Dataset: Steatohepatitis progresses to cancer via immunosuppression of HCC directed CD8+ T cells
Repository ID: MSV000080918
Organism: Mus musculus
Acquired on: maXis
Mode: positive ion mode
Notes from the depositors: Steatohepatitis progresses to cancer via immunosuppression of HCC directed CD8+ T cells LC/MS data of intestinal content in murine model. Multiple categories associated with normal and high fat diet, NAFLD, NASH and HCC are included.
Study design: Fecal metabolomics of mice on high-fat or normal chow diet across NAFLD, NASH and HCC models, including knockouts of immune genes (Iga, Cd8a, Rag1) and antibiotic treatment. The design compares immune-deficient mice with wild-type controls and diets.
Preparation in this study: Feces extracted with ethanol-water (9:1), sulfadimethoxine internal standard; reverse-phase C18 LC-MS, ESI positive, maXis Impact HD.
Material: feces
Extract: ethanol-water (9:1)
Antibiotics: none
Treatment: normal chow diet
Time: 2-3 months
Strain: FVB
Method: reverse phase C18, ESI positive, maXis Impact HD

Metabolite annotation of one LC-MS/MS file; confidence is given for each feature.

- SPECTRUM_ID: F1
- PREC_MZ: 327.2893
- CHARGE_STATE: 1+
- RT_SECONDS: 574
81.0690(20) = C6H9+
83.0847(25) = C6H11+
95.0855(13) = C7H11+
97.0999(42)
105.0692(12) = C8H9+
107.0858(12) = C8H11+
109.1023(17)
111.1157(26) = C8H15+
121.0999(12)
123.1164(30) = C9H15+
133.1048(11)
135.1169(19) = C10H15+ (C10H24O3 lost)
139.1476(11) = C10H19+ (C10H20O3 lost)
149.1319(21) = C11H17+ (C9H22O3 lost)
161.1352(11)
163.1475(16) = C12H19+ (C8H20O3 lost)
165.1299(11)
179.1456(13)
189.1631(15)
193.1586(14)
199.1719(12)
207.1732(11)
245.2245(46)
263.2371(92) = C18H31O+ (C2H8O2 lost)
264.2431(18)
281.2471(100) = C18H33O2+ (C2H6O lost)
282.2505(23)
327.2898(50) = precursor
Result: The ion is C20H39O3+. Class: Fatty Acyls.

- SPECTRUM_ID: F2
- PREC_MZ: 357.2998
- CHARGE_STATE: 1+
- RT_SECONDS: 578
79.0531(4)
81.0693(5) = C6H9+
83.0836(9)
95.0858(11) = C7H11+
96.0920(2)
97.0645(3)
97.1000(11)
107.0852(3)
111.0779(4)
111.1155(2)
121.1020(7)
123.1120(5)
125.1343(3)
135.1161(11) = C10H15+
149.1320(8) = C11H17+
151.1530(4)
165.1603(5)
177.1625(4)
247.2410(29) = C18H31+ (C3H10O4 lost)
248.2475(7)
265.2526(100) = C18H33O+ (C3H8O3 lost)
266.2553(20)
283.2635(11) = C18H35O2+ (C3H6O2 lost)
284.2630(6)
339.2901(73) = C21H39O3+ (H2O lost)
340.2930(16)
341.2997(4)
357.3012(31) = precursor
Result: Likely formula C21H40O4 ([M+H]+, ion C21H41O4+). Class: Glycerolipids.

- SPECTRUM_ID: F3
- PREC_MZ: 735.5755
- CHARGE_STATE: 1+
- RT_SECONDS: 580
112.0274(2)
223.0513(3)
244.1515(4)
321.2094(2)
339.2212(5)
357.2307(1)
376.2113(1)
376.2741(30)
376.7212(1)
376.7758(12)
377.2786(3)
379.2815(100) = C21H40NaO4+
380.2831(23)
381.2878(1)
385.2628(1)
413.2301(1)
554.4208(14)
554.9228(9)
555.4217(5)
556.4254(1)
Result: The ion is C42H80NaO8+. Class: Glycerolipids.

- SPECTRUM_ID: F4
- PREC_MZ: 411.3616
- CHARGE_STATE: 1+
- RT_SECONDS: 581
95.0856(8) = C7H11+
109.1018(7) = C8H13+
119.0847(3) = C9H11+
121.1008(7) = C9H13+
123.1166(3) = C9H15+
133.1021(7)
135.1167(6) = C10H15+
137.1312(3)
147.1169(5) = C11H15+
149.1333(6)
161.1323(5) = C12H17+
163.1486(6) = C12H19+
175.1469(7)
177.1628(10) = C13H21+
189.1643(14) = C14H21+
191.1796(9) = C14H23+
193.1579(5) = C13H21O+
201.1634(4) = C15H21+
203.1784(15) = C15H23+
205.1933(6)
215.1788(7) = C16H23+ (C13H24O lost)
217.1955(10) = C16H25+ (C13H22O lost)
219.1750(4) = C15H23O+ (C14H24 lost)
231.2087(3)
233.1891(4) = C16H25O+ (C13H22 lost)
393.3518(8) = C29H45+ (H2O lost)
409.3521(3)
411.3613(100) = precursor
Result: The ion is C29H47O+. Class: Prenol lipids.

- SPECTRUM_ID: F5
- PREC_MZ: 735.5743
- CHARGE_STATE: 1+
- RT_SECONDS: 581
223.0400(1)
244.1481(3)
339.2221(4)
376.2747(15)
376.7730(5)
377.2735(2)
379.2812(100) = C21H40NaO4+
380.2828(14)
381.2927(4)
383.1621(2)
554.4166(5)
554.9181(6)
555.4222(3)
Result: The ion is C42H80NaO8+. Class: Glycerolipids.

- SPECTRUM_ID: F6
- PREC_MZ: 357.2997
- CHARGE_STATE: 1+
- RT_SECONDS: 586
81.0694(4) = C6H9+
83.0845(10) = C6H11+
95.0852(11) = C7H11+
97.1009(10) = C7H13+
109.1037(8)
111.1159(7) = C8H15+
121.1010(16) = C9H13+
122.1011(2)
123.1177(7) = C9H15+
125.0957(3) = C8H13O+
125.1332(2) = C9H17+
135.1176(21) = C10H15+
137.1321(3) = C10H17+
149.1340(12)
151.1493(5)
155.1390(2)
163.1503(6)
165.1635(3) = C12H21+ (C9H20O4 lost)
177.1625(3)
247.2431(29)
248.2456(8)
265.2522(100) = C18H33O+ (C3H8O3 lost)
266.2556(15)
283.2634(7) = C18H35O2+ (C3H6O2 lost)
284.2664(3)
339.2888(64) = C21H39O3+ (H2O lost)
340.2915(21)
357.3012(27) = precursor
Result: [M+H]+ of MG 18:1, C21H40O4; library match, given at the level the spectrum supports. Double-bond position and branching are not determined. Belongs to monoacylglycerol.

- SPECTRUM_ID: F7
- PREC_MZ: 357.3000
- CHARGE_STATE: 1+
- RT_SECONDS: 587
81.0697(11) = C6H9+
83.0862(13) = C6H11+
85.1007(5) = C6H13+
93.0698(3) = C7H9+
95.0862(11) = C7H11+
97.0648(3) = C6H9O+
97.1010(13) = C7H13+
98.1037(3)
107.0843(4)
109.1012(10) = C8H13+
111.1161(3) = C8H15+
121.1007(14) = C9H13+
123.1160(4) = C9H15+
125.0966(3) = C8H13O+
135.1172(16) = C10H15+
149.1335(6)
151.1469(12)
163.1461(6)
165.1651(6)
247.2420(32) = C18H31+ (C3H10O4 lost)
248.2472(8)
265.2522(100) = C18H33O+ (C3H8O3 lost)
266.2555(22)
283.2629(12) = C18H35O2+ (C3H6O2 lost)
284.2678(3)
339.2898(61) = C21H39O3+ (H2O lost)
340.2892(13)
357.2992(28) = precursor
Result: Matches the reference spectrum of MG 18:1: C21H40O4, ion [M+H]+.

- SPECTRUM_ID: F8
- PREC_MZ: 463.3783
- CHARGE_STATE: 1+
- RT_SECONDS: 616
83.0856(10) = C6H11+
95.0855(6) = C7H11+
97.0996(4)
125.1330(5) = C9H17+
137.1337(8)
139.0757(4) = C8H11O2+
162.0635(5)
163.1115(15) = C11H15O+
163.1483(5) = C12H19+
165.0905(100) = C10H13O2+
166.0938(8)
179.1077(5)
189.1227(4)
191.1012(6)
201.1286(5)
205.1198(13)
219.1399(13)
231.1372(5) = C15H19O2+
245.1623(5)
289.2131(4)
421.3240(5)
427.3585(80) = C29H47O2+ (2 H2O lost)
428.3625(21)
443.3087(5)
445.3669(60) = C29H49O3+ (H2O lost)
446.3682(14)
461.2805(5)
463.3825(4) = precursor
Result: The ion is C29H51O4+. Class: Prenol lipids.

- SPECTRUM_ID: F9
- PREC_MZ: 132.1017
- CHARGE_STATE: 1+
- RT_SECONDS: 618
86.0960(75) = C5H12N+ (CH2O2 lost)
87.0945(7)
100.0130(8)
105.0703(8)
110.0288(10)
132.1029(100) = precursor
Result: Likely formula C6H13NO2 ([M+H]+, ion C6H14NO2+). Class: Carboxylic acids and derivatives.
Ranked candidates for C6H13NO2 [M+H]+: Leucine, CC(C)CC(N)C(=O)O (36%); Isoleucine, CCC(C)C(N)C(=O)O (6%); something else (58%)

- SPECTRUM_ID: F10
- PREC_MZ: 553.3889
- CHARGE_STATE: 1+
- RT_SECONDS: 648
115.9658(7)
121.0995(9)
145.0013(8)
145.0492(41) = C6H9O4+
147.1151(8)
151.1163(6)
163.1486(14) = C12H19+
175.1441(12)
187.1504(12)
203.1825(7)
207.1623(6)
217.1931(16)
270.2390(7)
296.3016(6)
299.2339(19)
326.8596(8)
355.0783(6)
365.2371(7)
373.1165(7)
373.1418(7)
391.3374(7)
409.3479(100) = C29H45O+ (C6H8O4 lost)
410.3519(28)
441.4797(7)
536.9945(9)
550.2930(8)
550.4323(6)
551.4684(8)
Result: The ion is C35H53O5+.
Ranked candidates for C35H52O5 [M+H]+: Rehmannic acid, CC=C(C)C(=O)OC1CC(C)(C)CC2C3=CCC4C5(C)CCC(=O)C(C)(C)C5CCC4(C)C3(C)CCC12C(=O)O (10%); something else (90%)

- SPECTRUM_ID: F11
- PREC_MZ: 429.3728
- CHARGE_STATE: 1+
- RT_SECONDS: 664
83.0859(2)
97.1035(3)
137.0947(4)
165.0909(100) = C10H13O2+
166.0928(13)
173.0898(7)
179.1070(3)
188.1070(12)
202.1232(4)
205.1223(6) = C13H17O2+
214.1235(4)
216.1396(8)
231.1500(11)
256.1682(2)
258.1826(4)
304.1223(2)
319.1423(4)
333.1647(4)
349.1848(4)
372.1958(2)
375.2067(14)
377.2161(11)
389.2206(5)
391.2062(2)
401.2412(3)
409.3445(9)
416.2541(4)
427.3519(11)
Result: The ion is C29H49O2+.

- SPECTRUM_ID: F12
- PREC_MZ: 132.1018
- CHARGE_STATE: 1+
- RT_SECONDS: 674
86.0956(73) = C5H12N+ (CH2O2 lost)
110.9985(4)
111.0199(7)
132.1018(100) = precursor
Result: Likely formula C6H13NO2 ([M+H]+, ion C6H14NO2+). Class: Carboxylic acids and derivatives.
Ranked candidates for C6H13NO2 [M+H]+: Isoleucine, CCC(C)C(N)C(=O)O (30%); Leucine, CC(C)CC(N)C(=O)O (5%); something else (65%)

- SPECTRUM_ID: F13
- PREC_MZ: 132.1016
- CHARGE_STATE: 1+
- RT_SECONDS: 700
86.0966(100) = C5H12N+ (CH2O2 lost)
88.0020(7)
91.0547(7)
111.0159(7)
132.1027(61) = precursor
Result: Likely formula C6H13NO2 ([M+H]+, ion C6H14NO2+).
Ranked candidates for C6H13NO2 [M+H]+: Leucine, CC(C)CC(N)C(=O)O (36%); Isoleucine, CCC(C)C(N)C(=O)O (3%); something else (61%)

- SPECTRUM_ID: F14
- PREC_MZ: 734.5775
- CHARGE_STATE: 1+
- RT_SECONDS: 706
127.0300(4)
223.1260(4)
239.1484(4)
252.2761(3)
262.1949(4)
264.2705(10)
265.2783(4)
270.2816(4)
273.2602(4)
280.2645(6) = C18H34NO+
282.2776(34) = C18H36NO+
283.2874(10)
300.2930(14)
314.2319(4)
518.4955(4)
536.5061(6)
537.5099(6)
538.5094(5)
554.5118(40) = C34H68NO4+ (C6H12O6 lost)
555.5193(17)
556.5314(5) = C34H70NO4+ (C6H10O6 lost)
572.5231(100) = C34H70NO5+ (C6H10O5 lost)
573.4764(4)
573.5298(43)
574.5240(10)
731.5201(6)
732.4689(4)
734.5800(7) = precursor
Result: Likely formula C40H79NO10 ([M+H]+, ion C40H80NO10+). Class: Sphingolipids.

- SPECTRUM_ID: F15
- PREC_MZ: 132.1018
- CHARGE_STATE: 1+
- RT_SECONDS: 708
86.0970(71) = C5H12N+ (CH2O2 lost)
100.0137(5)
111.0206(15)
132.1020(100) = precursor
Result: Likely formula C6H13NO2 ([M+H]+, ion C6H14NO2+).
Ranked candidates for C6H13NO2 [M+H]+: Isoleucine, CCC(C)C(N)C(=O)O (30%); Leucine, CC(C)CC(N)C(=O)O (5%); something else (65%)

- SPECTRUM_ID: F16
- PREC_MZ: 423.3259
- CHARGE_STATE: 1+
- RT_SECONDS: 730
81.0688(13) = C6H9+
82.0751(10)
93.0661(6)
95.0850(16) = C7H11+
96.9453(6)
109.0963(18)
123.1178(9)
133.1046(7)
137.1331(7) = C10H17+
139.9141(8)
140.8742(6)
146.9845(7)
155.0077(10)
156.0928(6)
161.1318(18) = C12H17+
165.0914(100) = C10H13O2+
177.0949(17)
203.1418(6) = C14H19O+
205.1263(22)
206.1080(8)
217.1459(8)
234.0853(7)
267.2183(7)
271.2424(7) = C20H31+ (C9H12O2 lost)
281.1884(7) = C20H25O+ (C9H18O lost)
421.2323(20)
421.3644(21)
423.3227(20) = precursor
Result: The ion is C29H43O2+. Class: Prenol lipids.
Ranked candidates: CC(C)=CCCC(C)=CC=CC(C)=CCCC1(C)CCc2c(C)c(O)c(C)c(C)c2O1 as [M+H]+ (19%); Vatiquinone, CC(C)=CCCC(C)=CCCC(C)=CCCC(C)(O)CCC1=C(C)C(=O)C(C)=C(C)C1=O as [M+H-H2O]+ (4%); something else (77%)

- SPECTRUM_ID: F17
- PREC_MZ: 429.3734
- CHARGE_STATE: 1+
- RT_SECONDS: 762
97.0996(1)
121.1028(1)
137.0954(1) = C9H13O+
149.0964(5) = C10H13O+
163.1129(7)
165.0914(29) = C10H13O2+
166.0945(3)
173.0956(1)
175.1107(3) = C12H15O+
177.0912(6) = C11H13O2+
178.0930(1)
180.1103(1)
187.1096(1)
189.1257(1)
191.1066(4) = C12H15O2+
201.1274(1) = C14H17O+
203.1070(1)
203.1411(1)
205.1218(6) = C13H17O2+
215.1417(1)
219.1381(5) = C14H19O2+
233.1539(2) = C15H21O2+ (C14H28 lost)
247.1697(2) = C16H23O2+ (C13H26 lost)
289.2169(2) = C19H29O2+ (C10H20 lost)
303.2395(1)
401.3467(1)
427.3583(1)
429.3726(100) = precursor
Result: The ion is C29H49O2+. Class: Prenol lipids.

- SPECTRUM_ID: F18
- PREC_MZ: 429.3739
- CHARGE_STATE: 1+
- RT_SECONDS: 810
90.9763(4)
134.9962(4)
137.1027(3)
149.0963(6) = C10H13O+
160.1231(3)
163.1109(11) = C11H15O+
164.0827(8) = C10H12O2+•
165.0910(63) = C10H13O2+
166.0946(16)
172.0898(2)
177.0930(10)
179.1086(3)
186.1039(6)
190.0972(3)
191.1003(4)
201.1280(3) = C14H17O+
202.1252(3)
205.1234(9)
206.1203(4)
215.1255(4)
219.1424(5)
231.1758(2)
233.1603(4)
297.6876(4)
359.3001(7)
383.3676(4) = C28H47+ (CH2O2 lost)
427.3728(4)
429.3738(100) = precursor
Result: The ion is C29H49O2+.

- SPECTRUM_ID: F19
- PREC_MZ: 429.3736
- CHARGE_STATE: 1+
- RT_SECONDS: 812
86.0989(3)
90.9769(5)
115.8576(4)
121.0653(5) = C8H9O+
131.0788(3)
136.0872(6)
137.0953(7) = C9H13O+
163.1070(4)
164.0840(19)
165.0914(100) = C10H13O2+
166.0938(8)
172.0970(4)
173.1304(4)
175.1095(8)
177.0661(3)
177.0883(10)
187.1062(3)
187.1465(3)
191.1043(5)
192.1171(4)
201.1293(3)
219.1412(15)
275.1962(3)
330.2388(3)
336.2297(3)
427.3064(4)
427.3669(9)
429.3746(90) = precursor
Result: The ion is C29H49O2+.

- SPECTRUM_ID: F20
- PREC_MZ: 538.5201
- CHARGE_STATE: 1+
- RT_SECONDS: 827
155.0670(3)
200.9484(2)
230.8162(2)
236.2381(4)
237.1176(2)
252.2659(11)
255.2786(2)
264.2374(5)
264.2684(100) = C18H34N+
265.2722(7)
266.2776(6)
282.2770(17)
283.2869(3)
310.8116(2)
427.8026(2)
454.2392(3)
475.3036(2)
490.4989(2)
501.3062(2)
502.4966(8) = C34H64NO+ (2 H2O lost)
520.4443(7)
520.5077(68) = C34H66NO2+ (H2O lost)
521.4660(4)
521.5182(15)
521.8081(2)
522.5134(6)
536.2692(2)
536.4612(2)
Result: Cer 18:1;O2/16:0, C34H67NO3, [M+H]+; ceramide by its class-specific fragments.
